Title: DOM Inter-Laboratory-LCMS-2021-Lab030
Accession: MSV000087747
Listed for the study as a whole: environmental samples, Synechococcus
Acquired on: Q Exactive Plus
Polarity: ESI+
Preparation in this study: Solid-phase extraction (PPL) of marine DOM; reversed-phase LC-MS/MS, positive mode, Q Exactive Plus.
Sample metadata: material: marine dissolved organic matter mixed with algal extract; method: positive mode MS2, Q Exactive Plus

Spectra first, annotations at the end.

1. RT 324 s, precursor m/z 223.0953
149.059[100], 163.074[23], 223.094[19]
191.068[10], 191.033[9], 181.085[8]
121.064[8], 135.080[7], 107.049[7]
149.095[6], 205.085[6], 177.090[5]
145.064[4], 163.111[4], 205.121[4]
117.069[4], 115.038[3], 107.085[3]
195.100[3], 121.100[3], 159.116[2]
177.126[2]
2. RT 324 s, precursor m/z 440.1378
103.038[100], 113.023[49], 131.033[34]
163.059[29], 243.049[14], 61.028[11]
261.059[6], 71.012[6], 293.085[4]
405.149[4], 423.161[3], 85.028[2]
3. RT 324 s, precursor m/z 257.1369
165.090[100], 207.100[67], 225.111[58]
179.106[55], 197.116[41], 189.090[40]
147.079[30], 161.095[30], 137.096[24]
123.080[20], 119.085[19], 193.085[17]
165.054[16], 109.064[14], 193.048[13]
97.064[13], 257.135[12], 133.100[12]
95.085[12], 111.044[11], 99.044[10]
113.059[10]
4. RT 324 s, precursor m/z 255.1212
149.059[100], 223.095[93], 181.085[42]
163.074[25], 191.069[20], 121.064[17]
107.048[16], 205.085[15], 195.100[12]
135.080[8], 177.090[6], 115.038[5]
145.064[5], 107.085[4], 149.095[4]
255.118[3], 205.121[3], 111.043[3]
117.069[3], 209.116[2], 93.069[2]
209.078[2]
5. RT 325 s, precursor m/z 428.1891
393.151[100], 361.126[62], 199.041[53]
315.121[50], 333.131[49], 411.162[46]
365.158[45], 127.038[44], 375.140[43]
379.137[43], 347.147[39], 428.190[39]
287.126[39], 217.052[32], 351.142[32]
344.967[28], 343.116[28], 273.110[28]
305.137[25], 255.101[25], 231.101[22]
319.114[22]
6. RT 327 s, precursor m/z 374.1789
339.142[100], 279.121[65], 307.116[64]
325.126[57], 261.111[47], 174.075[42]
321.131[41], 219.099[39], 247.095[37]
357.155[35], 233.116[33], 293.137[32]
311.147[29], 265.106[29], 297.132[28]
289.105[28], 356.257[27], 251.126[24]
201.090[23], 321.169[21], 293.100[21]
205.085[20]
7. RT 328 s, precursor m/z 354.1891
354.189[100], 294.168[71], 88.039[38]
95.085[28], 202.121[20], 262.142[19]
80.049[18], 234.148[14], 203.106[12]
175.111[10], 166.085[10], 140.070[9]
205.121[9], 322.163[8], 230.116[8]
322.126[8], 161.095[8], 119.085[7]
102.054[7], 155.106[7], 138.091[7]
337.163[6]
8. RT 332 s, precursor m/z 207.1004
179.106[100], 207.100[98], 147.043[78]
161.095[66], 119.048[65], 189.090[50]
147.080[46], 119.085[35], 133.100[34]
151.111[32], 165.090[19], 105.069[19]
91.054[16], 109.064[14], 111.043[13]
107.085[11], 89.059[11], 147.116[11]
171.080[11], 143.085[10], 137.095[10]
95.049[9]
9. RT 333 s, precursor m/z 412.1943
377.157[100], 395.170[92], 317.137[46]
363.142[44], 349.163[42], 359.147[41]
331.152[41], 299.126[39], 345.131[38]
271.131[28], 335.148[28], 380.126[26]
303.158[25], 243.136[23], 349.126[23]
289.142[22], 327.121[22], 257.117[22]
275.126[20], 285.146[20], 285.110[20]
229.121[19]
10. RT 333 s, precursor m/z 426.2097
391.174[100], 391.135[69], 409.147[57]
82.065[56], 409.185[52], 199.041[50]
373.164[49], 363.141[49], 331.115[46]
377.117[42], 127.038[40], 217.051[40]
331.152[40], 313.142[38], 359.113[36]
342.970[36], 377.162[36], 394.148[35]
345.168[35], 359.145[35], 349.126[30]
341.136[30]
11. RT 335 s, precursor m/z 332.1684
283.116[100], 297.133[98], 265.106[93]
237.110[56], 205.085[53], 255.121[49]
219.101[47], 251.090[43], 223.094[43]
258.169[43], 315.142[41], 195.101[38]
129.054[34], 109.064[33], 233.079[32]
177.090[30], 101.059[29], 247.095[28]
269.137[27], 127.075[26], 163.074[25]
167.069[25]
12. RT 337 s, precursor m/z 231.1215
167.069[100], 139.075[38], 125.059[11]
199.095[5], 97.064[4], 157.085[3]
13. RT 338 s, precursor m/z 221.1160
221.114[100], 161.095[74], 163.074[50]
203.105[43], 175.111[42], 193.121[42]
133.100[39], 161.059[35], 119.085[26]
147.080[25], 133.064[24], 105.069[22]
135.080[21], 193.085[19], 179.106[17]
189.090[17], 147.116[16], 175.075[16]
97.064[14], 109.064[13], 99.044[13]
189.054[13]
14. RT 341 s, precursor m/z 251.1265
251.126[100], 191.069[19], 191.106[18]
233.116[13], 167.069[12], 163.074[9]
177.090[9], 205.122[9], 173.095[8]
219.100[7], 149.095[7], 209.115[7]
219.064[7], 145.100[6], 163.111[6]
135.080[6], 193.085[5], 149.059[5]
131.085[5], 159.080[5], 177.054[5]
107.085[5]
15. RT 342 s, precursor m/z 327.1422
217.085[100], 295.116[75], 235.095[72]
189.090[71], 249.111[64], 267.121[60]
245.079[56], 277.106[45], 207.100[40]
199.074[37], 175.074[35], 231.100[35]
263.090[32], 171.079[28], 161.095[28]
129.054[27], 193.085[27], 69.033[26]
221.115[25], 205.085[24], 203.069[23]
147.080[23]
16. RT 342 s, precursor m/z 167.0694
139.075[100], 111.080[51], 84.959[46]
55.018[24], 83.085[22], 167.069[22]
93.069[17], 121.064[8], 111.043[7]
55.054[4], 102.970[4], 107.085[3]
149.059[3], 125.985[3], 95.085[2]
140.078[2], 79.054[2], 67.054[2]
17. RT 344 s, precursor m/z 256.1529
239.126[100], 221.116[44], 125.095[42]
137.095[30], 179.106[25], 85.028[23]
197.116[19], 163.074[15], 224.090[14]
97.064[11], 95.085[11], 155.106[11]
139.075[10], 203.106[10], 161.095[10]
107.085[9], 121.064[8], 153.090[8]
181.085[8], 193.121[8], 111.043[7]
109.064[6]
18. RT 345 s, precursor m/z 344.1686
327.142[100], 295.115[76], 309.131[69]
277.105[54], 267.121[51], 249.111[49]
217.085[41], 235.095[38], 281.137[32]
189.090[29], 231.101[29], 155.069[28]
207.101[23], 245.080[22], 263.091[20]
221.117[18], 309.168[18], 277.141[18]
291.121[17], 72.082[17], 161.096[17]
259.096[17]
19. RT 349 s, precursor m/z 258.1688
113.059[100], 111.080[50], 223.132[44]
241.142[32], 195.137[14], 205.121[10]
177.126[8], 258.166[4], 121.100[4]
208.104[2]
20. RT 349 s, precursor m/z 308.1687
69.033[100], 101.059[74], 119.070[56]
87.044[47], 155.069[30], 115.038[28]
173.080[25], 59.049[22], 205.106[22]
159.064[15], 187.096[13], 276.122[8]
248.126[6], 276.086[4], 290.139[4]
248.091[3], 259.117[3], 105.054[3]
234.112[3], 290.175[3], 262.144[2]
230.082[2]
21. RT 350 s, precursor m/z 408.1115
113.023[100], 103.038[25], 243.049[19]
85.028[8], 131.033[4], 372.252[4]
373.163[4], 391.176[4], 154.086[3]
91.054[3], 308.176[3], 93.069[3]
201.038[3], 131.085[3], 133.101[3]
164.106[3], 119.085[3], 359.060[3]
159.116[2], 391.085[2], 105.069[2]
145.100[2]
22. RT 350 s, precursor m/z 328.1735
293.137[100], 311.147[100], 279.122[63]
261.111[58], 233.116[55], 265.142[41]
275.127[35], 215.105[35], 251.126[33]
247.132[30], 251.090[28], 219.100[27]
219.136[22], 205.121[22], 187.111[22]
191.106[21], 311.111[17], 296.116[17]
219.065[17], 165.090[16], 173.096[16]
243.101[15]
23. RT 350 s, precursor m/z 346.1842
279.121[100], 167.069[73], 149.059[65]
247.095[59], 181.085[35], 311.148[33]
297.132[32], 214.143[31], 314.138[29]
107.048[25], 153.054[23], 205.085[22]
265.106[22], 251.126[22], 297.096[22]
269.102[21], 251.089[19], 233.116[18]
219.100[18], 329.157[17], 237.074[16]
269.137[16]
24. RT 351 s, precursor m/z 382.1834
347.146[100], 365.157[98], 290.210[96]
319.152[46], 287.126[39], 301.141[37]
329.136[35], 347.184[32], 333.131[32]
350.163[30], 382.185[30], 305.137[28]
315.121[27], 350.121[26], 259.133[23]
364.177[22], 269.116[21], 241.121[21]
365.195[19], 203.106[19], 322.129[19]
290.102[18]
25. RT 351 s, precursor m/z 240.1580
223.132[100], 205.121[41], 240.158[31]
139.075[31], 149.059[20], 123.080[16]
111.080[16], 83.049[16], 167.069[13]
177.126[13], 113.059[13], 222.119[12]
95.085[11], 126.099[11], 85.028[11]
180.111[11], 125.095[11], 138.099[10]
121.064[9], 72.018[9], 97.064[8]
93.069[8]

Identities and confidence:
1 (223.0953): Ion formula C12H15O4+; adduct and structure open. May be an in-source fragment of 4.
Peak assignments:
  223.094 precursor
  205.085 C12H13O3+ (loss of H2O)
  181.085 C10H13O3+ (loss of C2H2O)
  177.090 C11H13O2+ (loss of CH2O2)
  163.074 C10H11O2+ (loss of C2H4O2)
  149.095 C10H13O+ (loss of C2H2O3)
  149.059 C9H9O2+ (loss of C3H6O2)
  145.064 C10H9O+ (loss of C2H6O3)
  135.080 C9H11O+ (loss of C3H4O3)
  121.064 C8H9O+
  107.049 C7H7O+
2 (440.1378): Ion formula C16H26NO13+; adduct and structure open. Confidence 0.97.
Peak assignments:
  261.059 C10H13O8+
  243.049 C10H11O7+
  163.059 C6H11O5+
  131.033 C5H7O4+
  113.023 C5H5O3+
  103.038 C4H7O3+
  71.012 C3H3O2+
  61.028 C2H5O2+
3 (257.1369): Ion C13H21O5+, likely [M+H]+ of C13H20O5; structure open. Confidence 0.87.
Peak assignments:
  257.135 precursor
  225.111 C12H17O4+ (loss of CH4O)
  207.100 C12H15O3+ (loss of CH6O2)
  197.116 C11H17O3+ (loss of C2H4O2)
  193.085 C11H13O3+ (loss of C2H8O2)
  189.090 C12H13O2+ (loss of CH8O3)
  179.106 C11H15O2+ (loss of C2H6O3)
  165.090 C10H13O2+ (loss of C3H8O3)
  161.095 C11H13O+ (loss of C2H8O4)
  147.079 C10H11O+
  137.096 C9H13O+
  133.100 C10H13+
  123.080 C8H11O+
  119.085 C9H11+
  113.059 C6H9O2+
  111.044 C6H7O2+
  109.064 C7H9O+
  99.044 C5H7O2+
  97.064 C6H9O+
  95.085 C7H11+
4 (255.1212): Level 3: related to the [M+H]+ ion of a known compound, COC(=O)CC(CC(=O)OC)c1ccc(OC)c(OC)c1, with -C2H2O (-42.0106 Da). Formula C13H18O5, [M+H]+. The scaffold is a hypothesis.
Peak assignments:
  223.095 C12H15O4+ (loss of CH4O)
  205.085 C12H13O3+ (loss of CH6O2)
  195.100 C11H15O3+ (loss of C2H4O2)
  191.069 C11H11O3+ (loss of C2H8O2)
  181.085 C10H13O3+ (loss of C3H6O2)
  177.090 C11H13O2+ (loss of C2H6O3)
  163.074 C10H11O2+ (loss of C3H8O3)
  149.059 C9H9O2+
  135.080 C9H11O+
  121.064 C8H9O+
  117.069 C9H9+
5 (428.1891): Ion formula C20H30NO9+; adduct and structure open. Confidence 1.00.
Peak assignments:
  428.190 precursor
  411.162 C20H27O9+ (loss of NH3)
  393.151 C20H25O8+ (loss of H2O + NH3)
  379.137 C19H23O8+ (loss of CH7NO)
  365.158 C19H25O7+ (loss of CH5NO2)
  361.126 C19H21O7+ (loss of CH9NO2)
  351.142 C18H23O7+ (loss of C2H7NO2)
  347.147 C19H23O6+ (loss of CH7NO3)
  343.116 C19H19O6+ (loss of CH11NO3)
  333.131 C18H21O6+ (loss of C2H9NO3)
  315.121 C18H19O5+
  305.137 C17H21O5+
  287.126 C17H19O4+
  127.038 C6H7O3+
6 (374.1789): Ion formula C17H28NO8+; adduct and structure open. Confidence 1.00.
Peak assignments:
  339.142 C17H23O7+ (loss of H2O + NH3)
  325.126 C16H21O7+ (loss of CH7NO)
  321.131 C17H21O6+ (loss of 2 H2O + NH3)
  311.147 C16H23O6+ (loss of CH5NO2)
  307.116 C16H19O6+ (loss of CH9NO2)
  297.132 C15H21O6+ (loss of C2H7NO2)
  293.137 C16H21O5+ (loss of CH7NO3)
  293.100 C15H17O6+ (loss of C2H11NO2)
  289.105 C16H17O5+ (loss of CH11NO3)
  279.121 C15H19O5+ (loss of C2H9NO3)
  265.106 C14H17O5+
  261.111 C15H17O4+
  251.126 C14H19O4+
  247.095 C14H15O4+
  233.116 C14H17O3+
  205.085 C12H13O3+
  201.090 C13H13O2+
  174.075 C7H12NO4+
7 (354.1891): Ion formula C18H28NO6+; adduct and structure open. Confidence 0.99.
Peak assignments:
  354.189 precursor
  337.163 C18H25O6+ (loss of NH3)
  322.163 C17H24NO5+ (loss of CH4O)
  294.168 C16H24NO4+ (loss of C2H4O2)
  262.142 C15H20NO3+ (loss of C3H8O3)
  234.148 C14H20NO2+
  205.121 C13H17O2+
  203.106 C13H15O2+
  202.121 C13H16NO+
  175.111 C12H15O+
  166.085 C9H12NO2+
  161.095 C11H13O+
  155.106 C9H15O2+
  140.070 C7H10NO2+
  138.091 C8H12NO+
  119.085 C9H11+
  102.054 C4H8NO2+
  95.085 C7H11+
  88.039 C3H6NO2+
  80.049 C5H6N+
8 (207.1004): Ion formula C12H15O3+; adduct and structure open. Confidence 1.00.
Peak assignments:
  207.100 precursor
  189.090 C12H13O2+ (loss of H2O)
  179.106 C11H15O2+ (loss of CO)
  171.080 C12H11O+ (loss of 2 H2O)
  165.090 C10H13O2+ (loss of C2H2O)
  161.095 C11H13O+ (loss of CH2O2)
  151.111 C10H15O+ (loss of C2O2)
  147.080 C10H11O+ (loss of C2H4O2)
  147.043 C9H7O2+ (loss of C3H8O)
  143.085 C11H11+ (loss of CH2O2 + H2O)
  137.095 C9H13O+ (loss of C3H2O2)
  133.100 C10H13+ (loss of C2H2O3)
  119.085 C9H11+ (loss of C3H4O3)
  119.048 C8H7O+ (loss of C4H8O2)
  111.043 C6H7O2+ (loss of C6H8O)
  109.064 C7H9O+ (loss of C5H6O2)
  107.085 C8H11+
  105.069 C8H9+
  95.049 C6H7O+
  91.054 C7H7+
9 (412.1943): Ion C20H30NO8+, likely [M+NH4]+ of C20H26O8; structure open. Confidence 0.97.
Peak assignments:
  377.157 C20H25O7+ (loss of H2O + NH3)
  363.142 C19H23O7+ (loss of CH7NO)
  359.147 C20H23O6+ (loss of 2 H2O + NH3)
  349.163 C19H25O6+ (loss of CH5NO2)
  349.126 C18H21O7+ (loss of C2H9NO)
  345.131 C19H21O6+ (loss of CH9NO2)
  335.148 C18H23O6+ (loss of C2H7NO2)
  331.152 C19H23O5+ (loss of CH7NO3)
  327.121 C19H19O5+ (loss of CH11NO3)
  317.137 C18H21O5+ (loss of C2H9NO3)
  303.158 C18H23O4+
  299.126 C18H19O4+
  289.142 C17H21O4+
  285.146 C18H21O3+
  285.110 C17H17O4+
  275.126 C16H19O4+
  271.131 C17H19O3+
  243.136 C16H19O2+
  229.121 C15H17O2+
10 (426.2097): Ion formula C21H32NO8+; adduct and structure open. Confidence 0.99.
Peak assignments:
  391.174 C21H27O7+ (loss of H2O + NH3)
  363.141 C19H23O7+ (loss of C2H9NO)
  349.126 C18H21O7+ (loss of C3H11NO)
  345.168 C20H25O5+ (loss of CH7NO3)
  341.136 C20H21O5+ (loss of CH11NO3)
  331.152 C19H23O5+ (loss of C2H9NO3)
  331.115 C18H19O6+ (loss of C3H13NO2)
  313.142 C19H21O4+
  127.038 C6H7O3+
11 (332.1684): Ion formula C15H26NO7+; adduct and structure open. Confidence 1.00.
Peak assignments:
  315.142 C15H23O7+ (loss of NH3)
  297.133 C15H21O6+ (loss of H2O + NH3)
  283.116 C14H19O6+ (loss of CH7NO)
  269.137 C14H21O5+ (loss of CH5NO2)
  265.106 C14H17O5+ (loss of CH9NO2)
  258.169 C13H24NO4+ (loss of C2H2O3)
  255.121 C13H19O5+ (loss of C2H7NO2)
  251.090 C13H15O5+ (loss of C2H11NO2)
  247.095 C14H15O4+ (loss of CH11NO3)
  237.110 C13H17O4+ (loss of C2H9NO3)
  233.079 C13H13O4+ (loss of C2H13NO3)
  223.094 C12H15O4+
  219.101 C13H15O3+
  205.085 C12H13O3+
  195.101 C11H15O3+
  177.090 C11H13O2+
  167.069 C9H11O3+
  163.074 C10H11O2+
  129.054 C6H9O3+
  127.075 C7H11O2+
  109.064 C7H9O+
  101.059 C5H9O2+
12 (231.1215): Ion C11H19O5+, likely [M+H]+ of C11H18O5; structure open.
Peak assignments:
  199.095 C10H15O4+ (loss of CH4O)
  167.069 C9H11O3+ (loss of C2H8O2)
  139.075 C8H11O2+ (loss of C3H8O3)
  125.059 C7H9O2+
13 (221.1160): Unassigned.
14 (251.1265): Ion formula C14H19O4+; adduct and structure open.
Peak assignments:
  251.126 precursor
  233.116 C14H17O3+ (loss of H2O)
  219.100 C13H15O3+ (loss of CH4O)
  209.115 C12H17O3+ (loss of C2H2O)
  205.122 C13H17O2+ (loss of CH2O2)
  193.085 C11H13O3+ (loss of C3H6O)
  191.106 C12H15O2+ (loss of C2H4O2)
  191.069 C11H11O3+ (loss of C3H8O)
  177.090 C11H13O2+ (loss of C3H6O2)
  177.054 C10H9O3+ (loss of C4H10O)
  173.095 C12H13O+ (loss of C2H6O3)
  167.069 C9H11O3+ (loss of C5H8O)
  163.111 C11H15O+ (loss of C3H4O3)
  163.074 C10H11O2+ (loss of C4H8O2)
  159.080 C11H11O+ (loss of C3H8O3)
  149.095 C10H13O+
  149.059 C9H9O2+
  145.100 C11H13+
  135.080 C9H11O+
  131.085 C10H11+
  107.085 C8H11+
15 (327.1422): Ion formula C16H23O7+; adduct and structure open. Possibly an in-source product of 18.
Peak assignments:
  295.116 C15H19O6+ (loss of CH4O)
  277.106 C15H17O5+ (loss of CH6O2)
  267.121 C14H19O5+ (loss of C2H4O2)
  263.090 C14H15O5+ (loss of C2H8O2)
  249.111 C14H17O4+ (loss of C2H6O3)
  245.079 C14H13O4+ (loss of C2H10O3)
  235.095 C13H15O4+ (loss of C3H8O3)
  231.100 C14H15O3+ (loss of C2H8O4)
  217.085 C13H13O3+
  207.100 C12H15O3+
  205.085 C12H13O3+
  199.074 C13H11O2+
  193.085 C11H13O3+
  189.090 C12H13O2+
  175.074 C11H11O2+
  171.079 C12H11O+
  161.095 C11H13O+
  147.080 C10H11O+
  129.054 C6H9O3+
  69.033 C4H5O+
16 (167.0694): Ion formula C9H11O3+; adduct and structure open. Confidence 1.00.
Peak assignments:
  167.069 precursor
  139.075 C8H11O2+ (loss of CO)
  121.064 C8H9O+ (loss of CH2O2)
  111.080 C7H11O+ (loss of C2O2)
  111.043 C6H7O2+ (loss of C3H4O)
  93.069 C7H9+ (loss of C2H2O3)
  83.085 C6H11+ (loss of C3O3)
  55.018 C3H3O+
17 (256.1529): Ion formula C13H22NO4+; adduct and structure open. Confidence 1.00.
Peak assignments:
  239.126 C13H19O4+ (loss of NH3)
  221.116 C13H17O3+ (loss of H2O + NH3)
  203.106 C13H15O2+ (loss of 2 H2O + NH3)
  197.116 C11H17O3+ (loss of C2H5NO)
  193.121 C12H17O2+ (loss of CH5NO2)
  181.085 C10H13O3+ (loss of C3H9NO)
  179.106 C11H15O2+ (loss of C2H7NO2)
  163.074 C10H11O2+ (loss of C3H11NO2)
  161.095 C11H13O+ (loss of C2H9NO3)
  155.106 C9H15O2+
  153.090 C9H13O2+
  139.075 C8H11O2+
  137.095 C9H13O+
  125.095 C8H13O+
  121.064 C8H9O+
  111.043 C6H7O2+
  109.064 C7H9O+
  107.085 C8H11+
  97.064 C6H9O+
  95.085 C7H11+
  85.028 C4H5O2+
18 (344.1686): Ion formula C16H26NO7+; adduct and structure open. Confidence 1.00.
Peak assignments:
  327.142 C16H23O7+ (loss of NH3)
  309.131 C16H21O6+ (loss of H2O + NH3)
  295.115 C15H19O6+ (loss of CH7NO)
  291.121 C16H19O5+ (loss of 2 H2O + NH3)
  281.137 C15H21O5+ (loss of CH5NO2)
  277.105 C15H17O5+ (loss of CH9NO2)
  267.121 C14H19O5+ (loss of C2H7NO2)
  263.091 C14H15O5+ (loss of C2H11NO2)
  259.096 C15H15O4+ (loss of CH11NO3)
  249.111 C14H17O4+ (loss of C2H9NO3)
  245.080 C14H13O4+ (loss of C2H13NO3)
  235.095 C13H15O4+
  231.101 C14H15O3+
  221.117 C13H17O3+
  217.085 C13H13O3+
  207.101 C12H15O3+
  189.090 C12H13O2+
  161.096 C11H13O+
  155.069 C8H11O3+
19 (258.1688): Ion formula C13H24NO4+; adduct and structure open. Class: Lactones. Confidence 1.00.
Peak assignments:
  258.166 precursor
  241.142 C13H21O4+ (loss of NH3)
  223.132 C13H19O3+ (loss of H2O + NH3)
  205.121 C13H17O2+ (loss of 2 H2O + NH3)
  195.137 C12H19O2+ (loss of CH5NO2)
  177.126 C12H17O+ (loss of CH7NO3)
  121.100 C9H13+
  113.059 C6H9O2+
  111.080 C7H11O+
20 (308.1687): Ion C13H26NO7+, likely [M+NH4]+ of C13H22O7; structure open. Class: Carboxylic acids and derivatives. Confidence 0.98.
Structure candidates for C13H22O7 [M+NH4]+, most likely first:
  COC(=O)CC(C)OC(=O)CC(C)OC(=O)CC(C)O, p=46%
  other, p=54%
Peak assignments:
  205.106 C9H17O5+
  187.096 C9H15O4+
  173.080 C8H13O4+
  159.064 C7H11O4+
  155.069 C8H11O3+
  119.070 C5H11O3+
  115.038 C5H7O3+
  101.059 C5H9O2+
  87.044 C4H7O2+
  69.033 C4H5O+
  59.049 C3H7O+
21 (408.1115): Ion formula C15H22NO12+; adduct and structure open. Confidence 0.98.
Peak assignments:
  243.049 C10H11O7+
  131.033 C5H7O4+
  113.023 C5H5O3+
  103.038 C4H7O3+
  85.028 C4H5O2+
22 (328.1735): Ion C16H26NO6+, likely [M+NH4]+ of C16H22O6; structure open. Confidence 0.97.
Peak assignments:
  311.147 C16H23O6+ (loss of NH3)
  293.137 C16H21O5+ (loss of H2O + NH3)
  279.122 C15H19O5+ (loss of CH7NO)
  275.127 C16H19O4+ (loss of 2 H2O + NH3)
  265.142 C15H21O4+ (loss of CH5NO2)
  261.111 C15H17O4+ (loss of CH9NO2)
  251.126 C14H19O4+ (loss of C2H7NO2)
  251.090 C13H15O5+ (loss of C3H11NO)
  247.132 C15H19O3+ (loss of CH7NO3)
  243.101 C15H15O3+ (loss of CH11NO3)
  233.116 C14H17O3+ (loss of C2H9NO3)
  219.136 C14H19O2+
  219.100 C13H15O3+
  215.105 C14H15O2+
  205.121 C13H17O2+
  191.106 C12H15O2+
  187.111 C13H15O+
  173.096 C12H13O+
  165.090 C10H13O2+
23 (346.1842): Ion formula C16H28NO7+; adduct and structure open.
Peak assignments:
  329.157 C16H25O7+ (loss of NH3)
  311.148 C16H23O6+ (loss of H2O + NH3)
  297.132 C15H21O6+ (loss of CH7NO)
  279.121 C15H19O5+ (loss of CH9NO2)
  269.137 C14H21O5+ (loss of C2H7NO2)
  265.106 C14H17O5+ (loss of C2H11NO2)
  251.126 C14H19O4+ (loss of C2H9NO3)
  247.095 C14H15O4+ (loss of C2H13NO3)
  233.116 C14H17O3+
  219.100 C13H15O3+
  214.143 C11H20NO3+
  181.085 C10H13O3+
  167.069 C9H11O3+
  153.054 C8H9O3+
  149.059 C9H9O2+
  107.048 C7H7O+
24 (382.1834): Ion formula C19H28NO7+; adduct and structure open. Confidence 0.95.
Peak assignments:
  382.185 precursor
  365.157 C19H25O7+ (loss of NH3)
  347.146 C19H23O6+ (loss of H2O + NH3)
  333.131 C18H21O6+ (loss of CH7NO)
  329.136 C19H21O5+ (loss of 2 H2O + NH3)
  319.152 C18H23O5+ (loss of CH5NO2)
  315.121 C18H19O5+ (loss of CH9NO2)
  305.137 C17H21O5+ (loss of C2H7NO2)
  301.141 C18H21O4+ (loss of CH7NO3)
  287.126 C17H19O4+ (loss of C2H9NO3)
  269.116 C17H17O3+
  241.121 C16H17O2+
  203.106 C13H15O2+
25 (240.1580): Ion formula C13H22NO3+; adduct and structure open. Confidence 1.00.
Peak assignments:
  240.158 precursor
  223.132 C13H19O3+ (loss of NH3)
  205.121 C13H17O2+ (loss of H2O + NH3)
  177.126 C12H17O+ (loss of CH5NO2)
  167.069 C9H11O3+ (loss of C4H11N)
  139.075 C8H11O2+
  125.095 C8H13O+
  123.080 C8H11O+
  121.064 C8H9O+
  113.059 C6H9O2+
  111.080 C7H11O+
  97.064 C6H9O+
  95.085 C7H11+
  93.069 C7H9+
  85.028 C4H5O2+
  83.049 C5H7O+
